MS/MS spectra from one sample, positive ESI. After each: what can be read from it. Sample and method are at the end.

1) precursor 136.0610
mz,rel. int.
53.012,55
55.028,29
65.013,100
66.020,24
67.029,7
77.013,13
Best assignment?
Ion formula C5H6N5+; adduct and structure open. (p = 1.00). Retention 0.4 min.
Fragment ions: 53.012 = C2HN2+; 55.028 = C2H3N2+; 65.013 = C3HN2+; 67.029 = C3H3N2+; 77.013 = C4HN2+

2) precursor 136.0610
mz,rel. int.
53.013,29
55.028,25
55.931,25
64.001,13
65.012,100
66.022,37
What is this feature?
Ion formula C5H6N5+; adduct and structure open. (p = 1.00). Retention 0.4 min.
Fragment ions: 53.013 = C2HN2+; 55.028 = C2H3N2+; 65.012 = C3HN2+

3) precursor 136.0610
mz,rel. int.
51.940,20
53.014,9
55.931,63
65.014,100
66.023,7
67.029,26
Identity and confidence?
Ion formula C5H6N5+; adduct and structure open. (p = 1.00). Retention 0.4 min.
Fragment ions: 53.014 = C2HN2+; 65.014 = C3HN2+; 67.029 = C3H3N2+

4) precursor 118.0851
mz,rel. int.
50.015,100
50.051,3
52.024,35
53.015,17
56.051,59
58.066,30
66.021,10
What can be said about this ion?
Ion formula C5H12NO2+; adduct and structure open. (p = 0.96). Retention 0.6 min.
Fragment ions: 56.051 = C3H6N+; 58.066 = C3H8N+

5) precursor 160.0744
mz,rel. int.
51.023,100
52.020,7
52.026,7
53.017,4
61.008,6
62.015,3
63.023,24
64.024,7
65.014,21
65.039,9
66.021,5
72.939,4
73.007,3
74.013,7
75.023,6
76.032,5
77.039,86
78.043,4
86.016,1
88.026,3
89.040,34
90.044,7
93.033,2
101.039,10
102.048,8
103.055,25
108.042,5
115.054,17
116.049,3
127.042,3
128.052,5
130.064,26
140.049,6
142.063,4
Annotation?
Ion C10H10NO+, likely [M+H]+ of C10H9NO; structure open. (p = 0.95). Retention 0.6 min.
Fragment ions: 51.023 = C4H3+; 52.020 = C3H2N+; 63.023 = C5H3+; 65.039 = C5H5+; 77.039 = C6H5+; 89.040 = C7H5+; 101.039 = C8H5+; 103.055 = C8H7+; 115.054 = C9H7+; 130.064 = C9H8N+

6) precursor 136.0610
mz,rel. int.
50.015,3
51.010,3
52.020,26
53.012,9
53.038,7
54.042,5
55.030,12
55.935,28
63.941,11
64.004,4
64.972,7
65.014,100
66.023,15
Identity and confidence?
Ion formula C5H6N5+; adduct and structure open. (p = 1.00). Retention 0.6 min.
Fragment ions: 53.012 = C2HN2+; 55.030 = C2H3N2+; 65.014 = C3HN2+

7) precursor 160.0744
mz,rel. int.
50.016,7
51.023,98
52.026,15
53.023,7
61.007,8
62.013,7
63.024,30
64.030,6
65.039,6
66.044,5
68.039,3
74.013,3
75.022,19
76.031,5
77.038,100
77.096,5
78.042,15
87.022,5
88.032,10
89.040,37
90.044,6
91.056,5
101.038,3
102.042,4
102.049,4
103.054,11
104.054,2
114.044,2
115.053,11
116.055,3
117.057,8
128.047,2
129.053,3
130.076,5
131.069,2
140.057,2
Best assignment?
Ion formula C10H10NO+; adduct and structure open. (p = 1.00). Retention 0.6 min.
Fragment ions: 51.023 = C4H3+; 63.024 = C5H3+; 65.039 = C5H5+; 77.038 = C6H5+; 91.056 = C7H7+; 103.054 = C8H7+; 115.053 = C9H7+

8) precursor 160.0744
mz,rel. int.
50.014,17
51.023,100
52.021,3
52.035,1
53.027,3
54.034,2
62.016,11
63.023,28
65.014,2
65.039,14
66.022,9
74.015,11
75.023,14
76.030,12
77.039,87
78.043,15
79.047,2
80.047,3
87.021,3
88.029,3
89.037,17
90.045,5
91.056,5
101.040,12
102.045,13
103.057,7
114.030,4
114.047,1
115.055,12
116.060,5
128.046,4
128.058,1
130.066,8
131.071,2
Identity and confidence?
Ion formula C10H10NO+; adduct and structure open. (p = 1.00). Retention 0.6 min.
Fragment ions: 51.023 = C4H3+; 63.023 = C5H3+; 65.039 = C5H5+; 77.039 = C6H5+; 89.037 = C7H5+; 101.040 = C8H5+; 115.055 = C9H7+; 130.066 = C9H8N+

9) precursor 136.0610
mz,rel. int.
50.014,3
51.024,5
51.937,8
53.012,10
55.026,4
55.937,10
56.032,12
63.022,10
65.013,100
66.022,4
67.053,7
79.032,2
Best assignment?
Ion formula C5H6N5+; adduct and structure open. (p = 1.00). Retention 0.6 min.
Fragment ions: 53.012 = C2HN2+; 65.013 = C3HN2+

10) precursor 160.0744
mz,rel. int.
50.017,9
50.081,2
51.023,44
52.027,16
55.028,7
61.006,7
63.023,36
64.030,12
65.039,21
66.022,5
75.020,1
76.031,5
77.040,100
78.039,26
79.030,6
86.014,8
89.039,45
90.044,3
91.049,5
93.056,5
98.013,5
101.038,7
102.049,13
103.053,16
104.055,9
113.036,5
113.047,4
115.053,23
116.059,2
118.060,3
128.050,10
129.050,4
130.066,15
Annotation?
Ion C10H10NO+, likely [M+H]+ of C10H9NO; structure open. (p = 0.94). Retention 0.6 min.
Fragment ions: 51.023 = C4H3+; 63.023 = C5H3+; 65.039 = C5H5+; 77.040 = C6H5+; 89.039 = C7H5+; 101.038 = C8H5+; 103.053 = C8H7+; 115.053 = C9H7+; 128.050 = C9H6N+; 130.066 = C9H8N+

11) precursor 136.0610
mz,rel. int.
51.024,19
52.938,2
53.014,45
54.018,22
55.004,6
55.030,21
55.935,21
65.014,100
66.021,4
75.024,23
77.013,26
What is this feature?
Ion formula C5H6N5+; adduct and structure open. (p = 1.00). Retention 0.6 min.
Fragment ions: 53.014 = C2HN2+; 55.030 = C2H3N2+; 65.014 = C3HN2+; 77.013 = C4HN2+

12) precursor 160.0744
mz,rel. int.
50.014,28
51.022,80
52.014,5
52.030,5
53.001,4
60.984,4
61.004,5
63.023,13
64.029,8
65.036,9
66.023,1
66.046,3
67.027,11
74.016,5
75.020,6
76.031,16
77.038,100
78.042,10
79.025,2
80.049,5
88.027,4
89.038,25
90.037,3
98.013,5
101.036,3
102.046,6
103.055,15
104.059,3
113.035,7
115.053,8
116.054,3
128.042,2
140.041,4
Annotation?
Ion formula C10H10NO+; adduct and structure open. (p = 1.00). Retention 0.6 min.
Fragment ions: 51.022 = C4H3+; 53.001 = C3HO+; 63.023 = C5H3+; 77.038 = C6H5+; 80.049 = C5H6N+; 89.038 = C7H5+; 103.055 = C8H7+; 115.053 = C9H7+

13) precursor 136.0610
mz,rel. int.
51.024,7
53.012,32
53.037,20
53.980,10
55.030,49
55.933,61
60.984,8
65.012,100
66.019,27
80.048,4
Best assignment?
Ion formula C5H6N5+; adduct and structure open. (p = 1.00). Retention 0.6 min.
Fragment ions: 53.012 = C2HN2+; 55.030 = C2H3N2+; 65.012 = C3HN2+

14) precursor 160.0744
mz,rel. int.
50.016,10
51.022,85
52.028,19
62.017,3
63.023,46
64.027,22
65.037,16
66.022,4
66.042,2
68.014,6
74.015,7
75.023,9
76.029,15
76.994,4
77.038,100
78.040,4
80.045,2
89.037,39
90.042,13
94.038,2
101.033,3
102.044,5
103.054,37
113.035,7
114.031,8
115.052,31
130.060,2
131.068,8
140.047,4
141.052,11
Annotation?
Ion formula C10H10NO+; adduct and structure open. (p = 1.00). Retention 0.6 min.
Fragment ions: 51.022 = C4H3+; 63.023 = C5H3+; 65.037 = C5H5+; 68.014 = C3H2NO+; 77.038 = C6H5+; 89.037 = C7H5+; 103.054 = C8H7+; 115.052 = C9H7+

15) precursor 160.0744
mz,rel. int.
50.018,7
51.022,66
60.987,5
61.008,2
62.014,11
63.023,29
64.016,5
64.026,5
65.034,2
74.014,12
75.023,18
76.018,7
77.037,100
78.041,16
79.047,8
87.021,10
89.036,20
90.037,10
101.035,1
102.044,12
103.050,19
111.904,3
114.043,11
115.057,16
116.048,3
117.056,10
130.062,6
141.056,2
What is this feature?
Ion C10H10NO+, likely [M+H]+ of C10H9NO; structure open. (p = 0.95). Retention 0.6 min.
Fragment ions: 51.022 = C4H3+; 63.023 = C5H3+; 77.037 = C6H5+

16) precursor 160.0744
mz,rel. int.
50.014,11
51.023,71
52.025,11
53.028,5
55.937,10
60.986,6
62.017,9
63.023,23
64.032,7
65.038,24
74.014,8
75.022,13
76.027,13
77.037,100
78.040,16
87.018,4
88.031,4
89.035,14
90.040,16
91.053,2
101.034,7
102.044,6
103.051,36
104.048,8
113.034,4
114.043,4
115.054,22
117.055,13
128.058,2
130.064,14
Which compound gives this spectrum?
Ion C10H10NO+, likely [M+H]+ of C10H9NO; structure open. (p = 0.96). Retention 0.7 min.
Fragment ions: 51.023 = C4H3+; 63.023 = C5H3+; 65.038 = C5H5+; 77.037 = C6H5+; 104.048 = C7H6N+; 115.054 = C9H7+; 130.064 = C9H8N+

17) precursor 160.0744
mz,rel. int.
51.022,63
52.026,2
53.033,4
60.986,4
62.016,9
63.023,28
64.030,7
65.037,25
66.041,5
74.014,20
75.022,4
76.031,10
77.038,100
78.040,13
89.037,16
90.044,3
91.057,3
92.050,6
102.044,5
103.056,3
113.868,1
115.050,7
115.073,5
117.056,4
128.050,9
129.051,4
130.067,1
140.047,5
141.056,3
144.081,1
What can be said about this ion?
Ion formula C10H10NO+; adduct and structure open. (p = 1.00). Retention 0.7 min.
Fragment ions: 51.022 = C4H3+; 63.023 = C5H3+; 65.037 = C5H5+; 77.038 = C6H5+; 89.037 = C7H5+; 92.050 = C6H6N+; 128.050 = C9H6N+

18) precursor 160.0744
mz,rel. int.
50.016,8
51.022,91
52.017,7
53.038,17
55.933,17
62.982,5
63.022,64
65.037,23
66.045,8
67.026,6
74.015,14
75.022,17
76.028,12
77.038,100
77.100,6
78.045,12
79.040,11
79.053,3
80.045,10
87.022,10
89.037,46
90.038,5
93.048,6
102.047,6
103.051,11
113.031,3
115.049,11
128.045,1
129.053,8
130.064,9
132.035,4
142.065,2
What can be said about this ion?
Ion formula C10H10NO+; adduct and structure open. (p = 1.00). Retention 0.7 min.
Fragment ions: 51.022 = C4H3+; 52.017 = C3H2N+; 53.038 = C4H5+; 63.022 = C5H3+; 65.037 = C5H5+; 77.038 = C6H5+; 130.064 = C9H8N+

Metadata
Organism or sample type: Antarctic bacteria
Mass spectrometer: Agilent QTOF
Study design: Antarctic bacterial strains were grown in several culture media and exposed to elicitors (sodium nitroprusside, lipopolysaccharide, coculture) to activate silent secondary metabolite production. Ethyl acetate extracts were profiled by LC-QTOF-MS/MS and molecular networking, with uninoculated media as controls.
Medium: IMA
Data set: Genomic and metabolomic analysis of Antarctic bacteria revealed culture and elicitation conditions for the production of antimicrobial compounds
